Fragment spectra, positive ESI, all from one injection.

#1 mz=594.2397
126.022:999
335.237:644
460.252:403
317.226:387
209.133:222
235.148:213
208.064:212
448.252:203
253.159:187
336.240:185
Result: The ion is C26H44NO10S2+. Likely class: Steroids and steroid derivatives. Confidence 0.99. Elutes at 95 s.
Chance of each structure: CC(CCC(=O)NCCS(=O)(=O)O)C1CCC2C3C(O)C=C4CC(OS(=O)(=O)O)CCC4(C)C3CC(O)C12C as [M+H]+, p=0.07; CC(CCC(=O)NCCS(=O)(=O)O)C1CCC2C3C(OS(=O)(=O)O)CC4CC(O)CCC4(CO)C3CC(O)C12C as [M+H-H2O]+ (in silico), p=0.03; other, p=0.90
Fragment ions: 335.237 = C24H31O+; 317.226 = C24H29+; 253.159 = C18H21O+; 235.148 = C18H19+; 209.133 = C16H17+; 208.064 = C7H14NO4S+; 126.022 = C2H8NO3S+

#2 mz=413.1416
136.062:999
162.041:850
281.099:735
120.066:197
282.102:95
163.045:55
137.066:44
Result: Putatively N6-Threonylcarbamoyladenosine (C15H20N6O8, [M+H]+): CC(O)C(NC(=O)Nc1ncnc2c1ncn2C1OC(CO)C(O)C1O)C(=O)O. Belongs to Purine nucleosides. Elutes at 95 s.
Fragment ions: 281.099 = C10H13N6O4+; 162.041 = C6H4N5O+; 136.062 = C5H6N5+ protonated adenine; 120.066 = C4H10NO3+

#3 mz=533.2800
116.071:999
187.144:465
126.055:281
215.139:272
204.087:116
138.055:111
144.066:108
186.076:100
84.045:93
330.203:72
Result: Likely formula C23H40N4O10 ([M+H]+, ion C23H41N4O10+). Likely class: Carboxylic acids and derivatives. Confidence 1.00. Elutes at 96 s.
Fragment ions: 330.203 = C15H28N3O5+; 215.139 = C10H19N2O3+; 204.087 = C8H14NO5+; 187.144 = C9H19N2O2+; 186.076 = C8H12NO4+; 144.066 = C6H10NO3+; 138.055 = C7H8NO2+; 126.055 = C6H8NO2+; 116.071 = C5H10NO2+; 84.045 = C4H6NO+

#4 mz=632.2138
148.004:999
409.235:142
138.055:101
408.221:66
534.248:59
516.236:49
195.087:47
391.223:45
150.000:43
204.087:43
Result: Likely formula C26H43NO11S2 ([M+Na]+, ion C26H43NNaO11S2+). Likely class: Steroids and steroid derivatives. Confidence 0.93. Elutes at 98 s.
Fragment ions: 534.248 = C26H41NNaO7S+ (loss of H2O4S); 138.055 = C7H8NO2+

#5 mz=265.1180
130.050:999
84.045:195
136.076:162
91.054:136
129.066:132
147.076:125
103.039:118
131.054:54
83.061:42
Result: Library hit: Phenylacetylglutamine; C13H16N2O4; [M+H]+; NC(=O)CCC(NC(=O)Cc1ccccc1)C(=O)O. Isomers are not excluded. Compound class: Organic acids and derivatives / Carboxylic acids and derivatives. Elutes at 98 s.
Fragment ions: 147.076 = C5H11N2O3+; 136.076 = C8H10NO+; 130.050 = C5H8NO3+; 129.066 = C5H9N2O2+; 91.054 = C7H7+ benzyl/tropylium; 84.045 = C4H6NO+; 83.061 = C4H7N2+

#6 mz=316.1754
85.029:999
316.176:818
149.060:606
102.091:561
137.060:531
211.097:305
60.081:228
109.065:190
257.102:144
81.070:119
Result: [M+H]+ of CAR 8:2;O2, C15H25NO6 (rule-based lipid annotation). The places of the oxygens and of any double bond are not determined. Elutes at 99 s.
Fragment ions: 316.176 = C15H26NO6+ precursor; 257.102 = C12H17O6+ (loss of C3H9N); 211.097 = C11H15O4+; 149.060 = C9H9O2+; 137.060 = C8H9O2+; 109.065 = C7H9O+; 102.091 = C5H12NO+; 85.029 = C4H5O2+; 81.070 = C6H9+; 60.081 = C3H10N+

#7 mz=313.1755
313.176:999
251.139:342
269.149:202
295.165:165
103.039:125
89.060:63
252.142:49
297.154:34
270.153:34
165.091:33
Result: C15H25N2O5+ fits the precursor and fragments; [M+H]+ of C15H24N2O5. Structure not assigned. Elutes at 100 s.
Fragment ions: 313.176 = C15H25N2O5+ precursor; 295.165 = C15H23N2O4+ (loss of H2O); 269.149 = C13H21N2O4+ (loss of C2H4O); 251.139 = C13H19N2O3+ (loss of C2H6O2); 165.091 = C10H13O2+; 103.039 = C4H7O3+; 89.060 = C4H9O2+

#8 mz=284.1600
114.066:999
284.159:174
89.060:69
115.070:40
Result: The ion is C13H22N3O4+. This ion alone may not settle the call. Confidence 0.94. Elutes at 100 s.
Fragment ions: 284.159 = C13H22N3O4+ precursor; 114.066 = C4H8N3O+; 89.060 = C4H9O2+

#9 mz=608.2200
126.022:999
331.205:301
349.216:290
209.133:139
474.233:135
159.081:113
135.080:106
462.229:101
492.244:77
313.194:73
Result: Likely formula C26H41NO11S2 ([M+H]+, ion C26H42NO11S2+). Likely class: Steroids and steroid derivatives. Confidence 0.91. Elutes at 101 s.
Fragment ions: 462.229 = C25H36NO5S+; 349.216 = C24H29O2+; 331.205 = C24H27O+; 313.194 = C24H25+; 209.133 = C16H17+; 159.081 = C11H11O+; 135.080 = C9H11O+; 126.022 = C2H8NO3S+

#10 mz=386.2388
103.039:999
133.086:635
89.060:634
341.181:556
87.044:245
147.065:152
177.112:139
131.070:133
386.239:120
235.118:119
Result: Likely formula C16H32O9 ([M+NH4]+, ion C16H36NO9+). Confidence 0.97. Elutes at 104 s.
Chance of each structure for C16H32O9 [M+NH4]+: CCOC(=O)COCCOCCOCCOCCOCCOCCO, p=0.14; other, p=0.86
Fragment ions: 386.239 = C16H36NO9+ precursor; 341.181 = C14H29O9+ (loss of C2H7N); 177.112 = C8H17O4+; 147.065 = C6H11O4+; 133.086 = C6H13O3+; 131.070 = C6H11O3+; 103.039 = C4H7O3+; 89.060 = C4H9O2+; 87.044 = C4H7O2+

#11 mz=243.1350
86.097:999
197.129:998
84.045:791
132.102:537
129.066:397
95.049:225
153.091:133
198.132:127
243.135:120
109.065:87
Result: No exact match. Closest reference: Pyroglutamylvaline, CC(C)C(NC(=O)C1CCC(=O)N1)C(=O)O ([M+H]+ 229.1183), shifted by +14.0157 (+CH2). That gives C11H18N2O4 ([M+H]+). The formula is firmer than the structure. Elutes at 105 s.
Fragment ions: 243.135 = C11H19N2O4+ precursor; 197.129 = C10H17N2O2+ (loss of CH2O2); 132.102 = C6H14NO2+; 129.066 = C5H9N2O2+; 86.097 = C5H12N+; 84.045 = C4H6NO+

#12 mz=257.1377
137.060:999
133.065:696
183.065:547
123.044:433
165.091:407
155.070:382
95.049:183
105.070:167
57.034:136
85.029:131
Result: Likely formula C13H20O5 ([M+H]+, ion C13H21O5+). Confidence 0.95. Elutes at 105 s.
Fragment ions: 183.065 = C9H11O4+ (loss of C4H10O); 165.091 = C10H13O2+ (loss of C3H8O3); 155.070 = C8H11O3+; 137.060 = C8H9O2+; 133.065 = C9H9O+; 123.044 = C7H7O2+; 105.070 = C8H9+; 95.049 = C6H7O+; 85.029 = C4H5O2+; 57.034 = C3H5O+

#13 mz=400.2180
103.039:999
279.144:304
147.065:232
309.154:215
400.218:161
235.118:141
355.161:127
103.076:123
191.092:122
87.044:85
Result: Likely formula C16H30O10 ([M+NH4]+, ion C16H34NO10+). Likely class: Carboxylic acids and derivatives. Confidence 0.92. Elutes at 106 s.
Chance of each structure for C16H30O10 [M+NH4]+: COC(=O)CCOCCOCCOCCOCCOCCOCC(=O)O, p=0.14; CCOC(=O)COCCOCCOCCOCCOCCOCC(=O)O (in silico), p=0.11; other, p=0.75
Fragment ions: 400.218 = C16H34NO10+ precursor; 355.161 = C14H27O10+ (loss of C2H7N); 309.154 = C13H25O8+ (loss of C3H9NO2); 279.144 = C12H23O7+; 235.118 = C10H19O6+; 191.092 = C8H15O5+; 147.065 = C6H11O4+; 103.076 = C5H11O2+; 103.039 = C4H7O3+; 87.044 = C4H7O2+

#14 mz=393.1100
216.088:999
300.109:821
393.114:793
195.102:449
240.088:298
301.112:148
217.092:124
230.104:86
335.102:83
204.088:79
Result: No confident match or formula. Elutes at 107 s.

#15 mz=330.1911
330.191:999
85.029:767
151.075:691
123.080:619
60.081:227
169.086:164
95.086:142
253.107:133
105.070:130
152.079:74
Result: Fragments are those of a acylcarnitine. Mass fits CAR 9:2;O2, C16H27NO6, as [M+H]+. Only the carbons, unsaturation and extra oxygens of the chain are known. Elutes at 111 s.
Fragment ions: 330.191 = C16H28NO6+ precursor; 253.107 = C13H17O5+ (loss of C3H11NO); 169.086 = C9H13O3+; 151.075 = C9H11O2+; 123.080 = C8H11O+; 105.070 = C8H9+; 95.086 = C7H11+; 85.029 = C4H5O2+; 60.081 = C3H10N+

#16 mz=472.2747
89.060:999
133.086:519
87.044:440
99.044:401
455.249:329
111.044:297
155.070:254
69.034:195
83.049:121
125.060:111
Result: Likely formula C20H38O11 ([M+NH4]+, ion C20H42NO11+). Confidence 0.96. Elutes at 113 s.
Fragment ions: 455.249 = C20H39O11+ (loss of NH3); 155.070 = C8H11O3+; 133.086 = C6H13O3+; 125.060 = C7H9O2+; 111.044 = C6H7O2+; 99.044 = C5H7O2+; 89.060 = C4H9O2+; 87.044 = C4H7O2+; 83.049 = C5H7O+; 69.034 = C4H5O+

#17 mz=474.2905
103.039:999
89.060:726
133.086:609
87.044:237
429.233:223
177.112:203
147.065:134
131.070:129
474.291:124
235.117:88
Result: Likely formula C20H40O11 ([M+NH4]+, ion C20H44NO11+). Confidence 0.98. Elutes at 116 s.
Chance of each structure for C20H40O11 [M+NH4]+: CCOC(=O)COCCOCCOCCOCCOCCOCCOCCOCCO (in silico), p=0.19; other, p=0.81
Fragment ions: 474.291 = C20H44NO11+ precursor; 429.233 = C18H37O11+ (loss of C2H7N); 235.117 = C10H19O6+; 177.112 = C8H17O4+; 147.065 = C6H11O4+; 133.086 = C6H13O3+; 131.070 = C6H11O3+; 103.039 = C4H7O3+; 89.060 = C4H9O2+; 87.044 = C4H7O2+

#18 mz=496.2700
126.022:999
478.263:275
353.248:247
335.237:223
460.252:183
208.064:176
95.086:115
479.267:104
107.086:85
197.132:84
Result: The ion is C26H42NO6S+. Likely class: Steroids and steroid derivatives. Confidence 1.00. Elutes at 116 s.
Chance of each structure for C26H41NO6S [M+H]+: CC(CCC(=O)NCCS(=O)(=O)O)C1CCC2C3C(=O)C=C4CC(O)CCC4(C)C3CCC12C (in silico), p=0.04; CC(CCC(=O)NCCS(=O)(=O)O)C1CCC2C3=CCC4CC(O)CCC4(C)C3CC(=O)C21C (in silico), p=0.04; CC(CCC(=O)NCCS(=O)(=O)O)C1CCC2C3=C(C(=O)CC21C)C1(C)CCC(O)CC1CC3 (in silico), p=0.03; other, p=0.89
Fragment ions: 478.263 = C26H40NO5S+ (loss of H2O); 460.252 = C26H38NO4S+ (loss of 2 H2O); 353.248 = C24H33O2+; 335.237 = C24H31O+; 208.064 = C7H14NO4S+; 197.132 = C15H17+; 126.022 = C2H8NO3S+; 107.086 = C8H11+; 95.086 = C7H11+

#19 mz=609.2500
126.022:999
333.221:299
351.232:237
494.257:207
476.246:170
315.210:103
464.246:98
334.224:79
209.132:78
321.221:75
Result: Likely formula C26H41NO10S2 ([M+NH4]+, ion C26H45N2O10S2+). Likely class: Steroids and steroid derivatives. Confidence 0.93. Elutes at 117 s.
Fragment ions: 494.257 = C23H44NO6S2+; 126.022 = C2H8NO3S+

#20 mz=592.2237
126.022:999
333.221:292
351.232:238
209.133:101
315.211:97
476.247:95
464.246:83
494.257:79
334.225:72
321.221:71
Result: The ion is C26H42NO10S2+. Likely class: Steroids and steroid derivatives. Confidence 0.95. Elutes at 117 s.
Fragment ions: 494.257 = C26H40NO6S+ (loss of H2O4S); 351.232 = C24H31O2+; 333.221 = C24H29O+; 321.221 = C23H29O+; 315.211 = C24H27+; 209.133 = C16H17+; 126.022 = C2H8NO3S+

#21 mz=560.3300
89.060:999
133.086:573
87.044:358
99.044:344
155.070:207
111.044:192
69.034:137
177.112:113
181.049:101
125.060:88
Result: Likely formula C24H46O13 ([M+NH4]+, ion C24H50NO13+). Confidence 0.98. Elutes at 121 s.
Fragment ions: 181.049 = C9H9O4+; 177.112 = C8H17O4+; 155.070 = C8H11O3+; 133.086 = C6H13O3+; 125.060 = C7H9O2+; 111.044 = C6H7O2+; 99.044 = C5H7O2+; 89.060 = C4H9O2+; 87.044 = C4H7O2+; 69.034 = C4H5O+

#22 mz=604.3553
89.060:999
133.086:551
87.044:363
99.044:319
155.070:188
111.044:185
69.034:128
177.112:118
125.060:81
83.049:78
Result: Likely formula C26H50O14 ([M+NH4]+, ion C26H54NO14+). Confidence 0.96. Elutes at 124 s.
Fragment ions: 177.112 = C8H17O4+; 155.070 = C8H11O3+; 133.086 = C6H13O3+; 125.060 = C7H9O2+; 111.044 = C6H7O2+; 99.044 = C5H7O2+; 89.060 = C4H9O2+; 87.044 = C4H7O2+; 83.049 = C5H7O+; 69.034 = C4H5O+

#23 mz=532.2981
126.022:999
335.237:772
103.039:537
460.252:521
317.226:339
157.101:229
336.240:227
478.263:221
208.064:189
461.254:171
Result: Likely formula C26H45NO8S ([M+H]+, ion C26H46NO8S+). Likely class: Steroids and steroid derivatives. Confidence 0.94. Elutes at 126 s.
Chance of each structure for C26H45NO8S [M+H]+: CC(CCC(=O)NCCS(=O)(=O)O)C1CCC2(O)C3C(O)CC4CC(O)CC(O)C4(C)C3CCC12C, p=0.04; CC(CCC(=O)NCCS(=O)(=O)O)C1CCC2C3C(O)C(O)C4CC(O)CCC4(C)C3CC(O)C12C (in silico), p=0.03; CC(CCC(=O)NCCS(=O)(=O)O)C1C(O)CC2C3C(O)C(O)C4CC(O)CCC4(C)C3CCC21C (in silico), p=0.03; other, p=0.90
Fragment ions: 478.263 = C26H40NO5S+ (loss of 3 H2O); 460.252 = C26H38NO4S+ (loss of H8O4); 335.237 = C24H31O+; 317.226 = C24H29+; 208.064 = C7H14NO4S+; 157.101 = C12H13+; 126.022 = C2H8NO3S+; 103.039 = C4H7O3+

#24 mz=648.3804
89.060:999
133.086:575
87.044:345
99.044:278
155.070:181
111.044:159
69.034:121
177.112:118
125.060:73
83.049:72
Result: Likely formula C28H54O15 ([M+NH4]+, ion C28H58NO15+). Confidence 0.96. Elutes at 127 s.
Chance of each structure for C28H54O15 [M+NH4]+: OCCOCCOCCOCCOCCOCCOC1COC2C(OCCOCCOCCOCCOCCO)COC12 (in silico), p=0.14; other, p=0.86
Fragment ions: 177.112 = C8H17O4+; 155.070 = C8H11O3+; 133.086 = C6H13O3+; 125.060 = C7H9O2+; 111.044 = C6H7O2+; 99.044 = C5H7O2+; 89.060 = C4H9O2+; 87.044 = C4H7O2+; 83.049 = C5H7O+; 69.034 = C4H5O+

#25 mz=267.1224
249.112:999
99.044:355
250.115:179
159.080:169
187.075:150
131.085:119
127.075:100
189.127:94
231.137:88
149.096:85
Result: Likely formula C14H18O5 ([M+H]+, ion C14H19O5+). Confidence 0.85. Elutes at 128 s.
Fragment ions: 249.112 = C14H17O4+ (loss of H2O); 189.127 = C13H17O+ (loss of CH2O4); 187.075 = C12H11O2+ (loss of C2H8O3); 159.080 = C11H11O+; 149.096 = C10H13O+; 131.085 = C10H11+; 127.075 = C7H11O2+; 99.044 = C5H7O2+

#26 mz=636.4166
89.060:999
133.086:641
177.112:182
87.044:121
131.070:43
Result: Likely formula C28H58O14 ([M+NH4]+, ion C28H62NO14+). Likely class: Organooxygen compounds. Confidence 0.94. Elutes at 128 s.
Chance of each structure for C28H58O14 [M+NH4]+: CCOCCOCCOCCOCCOCCOCCOCCOCCOCCOCCOCCOCCOCCO, p=0.19; OCCOCCOCCOCCOCCOCCOCCCCOCCOCCOCCOCCOCCOCCO (in silico), p=0.13; other, p=0.68
Fragment ions: 177.112 = C8H17O4+; 133.086 = C6H13O3+; 131.070 = C6H11O3+; 89.060 = C4H9O2+; 87.044 = C4H7O2+

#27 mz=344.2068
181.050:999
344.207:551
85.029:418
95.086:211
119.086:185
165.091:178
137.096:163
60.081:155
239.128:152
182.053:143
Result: acylcarnitine; CAR 10:2;O2; C17H29NO6; [M+H]+. Only the carbons, unsaturation and extra oxygens of the chain are known. Elutes at 129 s.
Fragment ions: 344.207 = C17H30NO6+ precursor; 239.128 = C13H19O4+; 181.050 = C9H9O4+; 165.091 = C10H13O2+; 137.096 = C9H13O+; 119.086 = C9H11+; 95.086 = C7H11+; 85.029 = C4H5O2+; 60.081 = C3H10N+

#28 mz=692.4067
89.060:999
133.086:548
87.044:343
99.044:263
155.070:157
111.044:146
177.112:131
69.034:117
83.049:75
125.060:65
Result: Likely formula C30H58O16 ([M+NH4]+, ion C30H62NO16+). Confidence 0.97. Elutes at 130 s.
Fragment ions: 177.112 = C8H17O4+; 155.070 = C8H11O3+; 133.086 = C6H13O3+; 125.060 = C7H9O2+; 111.044 = C6H7O2+; 99.044 = C5H7O2+; 89.060 = C4H9O2+; 87.044 = C4H7O2+; 83.049 = C5H7O+; 69.034 = C4H5O+

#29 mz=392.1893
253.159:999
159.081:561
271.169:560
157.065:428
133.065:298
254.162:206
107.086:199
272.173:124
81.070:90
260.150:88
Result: The ion is C21H30NO4S+. Likely class: Steroids and steroid derivatives. Confidence 0.96. Elutes at 131 s.
Fragment ions: 271.169 = C18H23O2+; 253.159 = C18H21O+; 159.081 = C11H11O+; 157.065 = C11H9O+; 133.065 = C9H9O+; 107.086 = C8H11+; 81.070 = C6H9+

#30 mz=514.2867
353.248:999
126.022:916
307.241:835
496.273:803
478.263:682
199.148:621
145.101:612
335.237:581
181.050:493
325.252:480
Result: [M+H]+ of C26H43NO7S. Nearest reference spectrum (((3a,7a)-3,7-dihydroxy-12-oxo-24-oxocholan-24-yl)amino)ethanesulfonic acid, OC1CCC2(C)C(C1)CC(O)C1C2CC(=O)C2(C)C(C(C)CCC(=O)NCCS(=O)(=O)O)CCC12; the fit is partial, so an isomer is as likely. Elutes at 134 s.
Fragment ions: 353.248 = C24H33O2+; 335.237 = C24H31O+; 307.241 = C23H31+; 199.148 = C15H19+; 145.101 = C11H13+; 126.022 = C2H8NO3S+

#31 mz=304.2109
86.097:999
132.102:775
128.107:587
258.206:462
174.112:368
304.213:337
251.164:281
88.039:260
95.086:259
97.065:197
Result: Likely formula C15H29NO5 ([M+H]+, ion C15H30NO5+). Likely class: Carboxylic acids and derivatives. Confidence 0.97. Elutes at 137 s.
Fragment ions: 304.213 = C15H30NO5+ precursor; 258.206 = C14H28NO3+ (loss of CH2O2); 251.164 = C15H23O3+ (loss of 2 H2O + NH3); 174.112 = C8H16NO3+; 132.102 = C6H14NO2+; 128.107 = C7H14NO+; 97.065 = C6H9O+; 95.086 = C7H11+; 88.039 = C3H6NO2+; 86.097 = C5H12N+

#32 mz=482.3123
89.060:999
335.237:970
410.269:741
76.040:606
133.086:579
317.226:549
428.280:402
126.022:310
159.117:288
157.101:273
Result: Likely formula C26H43NO7 ([M+H]+, ion C26H44NO7+). Likely class: Steroids and steroid derivatives. Confidence 0.94. Elutes at 138 s.
Fragment ions: 428.280 = C26H38NO4+ (loss of 3 H2O); 410.269 = C26H36NO3+ (loss of H8O4); 335.237 = C24H31O+; 317.226 = C24H29+; 159.117 = C12H15+; 157.101 = C12H13+; 76.040 = C2H6NO2+

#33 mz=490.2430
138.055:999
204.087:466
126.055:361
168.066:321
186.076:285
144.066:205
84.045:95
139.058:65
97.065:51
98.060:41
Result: The ion is C26H36NO8+. Confidence 0.99. Elutes at 140 s.
Fragment ions: 204.087 = C8H14NO5+; 186.076 = C8H12NO4+; 168.066 = C8H10NO3+; 144.066 = C6H10NO3+; 138.055 = C7H8NO2+; 126.055 = C6H8NO2+; 98.060 = C5H8NO+; 97.065 = C6H9O+; 84.045 = C4H6NO+

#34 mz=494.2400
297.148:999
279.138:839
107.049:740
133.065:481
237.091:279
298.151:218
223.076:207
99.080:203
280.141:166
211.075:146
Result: Likely formula C25H32O9 ([M+NH4]+, ion C25H36NO9+). Confidence 0.98. Elutes at 143 s.
Chance of each structure for C25H32O9 [M+NH4]+: O=C(CCc1ccc(O)cc1)CC(CCc1ccc(O)cc1)OC1OC(CO)C(O)C(O)C1O, p=0.30; other, p=0.70
Fragment ions: 297.148 = C19H21O3+; 237.091 = C16H13O2+; 223.076 = C15H11O2+; 211.075 = C14H11O2+; 133.065 = C9H9O+; 107.049 = C7H7O+; 99.080 = C6H11O+

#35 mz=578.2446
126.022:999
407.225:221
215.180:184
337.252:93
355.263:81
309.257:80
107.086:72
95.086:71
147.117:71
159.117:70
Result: The ion is C26H44NO9S2+. Likely class: Steroids and steroid derivatives. Confidence 1.00. Elutes at 144 s.
Fragment ions: 355.263 = C24H35O2+; 337.252 = C24H33O+; 309.257 = C23H33+; 215.180 = C16H23+; 159.117 = C12H15+; 147.117 = C11H15+; 126.022 = C2H8NO3S+; 107.086 = C8H11+; 95.086 = C7H11+

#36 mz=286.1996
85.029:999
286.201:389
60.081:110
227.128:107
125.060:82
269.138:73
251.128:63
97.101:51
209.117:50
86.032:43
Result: The ion is C15H28NO4+. Likely class: Fatty Acyls. Confidence 0.96. Elutes at 145 s.
Fragment ions: 286.201 = C15H28NO4+ precursor; 227.128 = C12H19O4+ (loss of C3H9N); 209.117 = C12H17O3+ (loss of C3H11NO); 125.060 = C7H9O2+; 97.101 = C7H13+; 85.029 = C4H5O2+; 60.081 = C3H10N+

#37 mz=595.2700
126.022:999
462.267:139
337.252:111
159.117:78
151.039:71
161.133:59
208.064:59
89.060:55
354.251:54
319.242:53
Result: The ion is C26H47N2O9S2+. This ion alone may not settle the call. Confidence 0.90. Elutes at 146 s.
Fragment ions: 208.064 = C7H14NO4S+; 161.133 = C12H17+; 159.117 = C12H15+; 151.039 = C8H7O3+; 126.022 = C2H8NO3S+; 89.060 = C4H9O2+

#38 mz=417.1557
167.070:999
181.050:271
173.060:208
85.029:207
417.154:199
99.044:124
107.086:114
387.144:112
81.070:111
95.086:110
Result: The ion is C22H25O8+. Confidence 0.97. Elutes at 146 s.
Fragment ions: 417.154 = C22H25O8+ precursor; 387.144 = C21H23O7+ (loss of CH2O); 181.050 = C9H9O4+; 173.060 = C11H9O2+; 167.070 = C9H11O3+; 107.086 = C8H11+; 99.044 = C5H7O2+; 95.086 = C7H11+; 85.029 = C4H5O2+; 81.070 = C6H9+

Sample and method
Organism: Homo sapiens
Mass spectrometer: Q Exactive
Material: feces
Extract: ethanol-water (9:1)
Time: day 5
Method: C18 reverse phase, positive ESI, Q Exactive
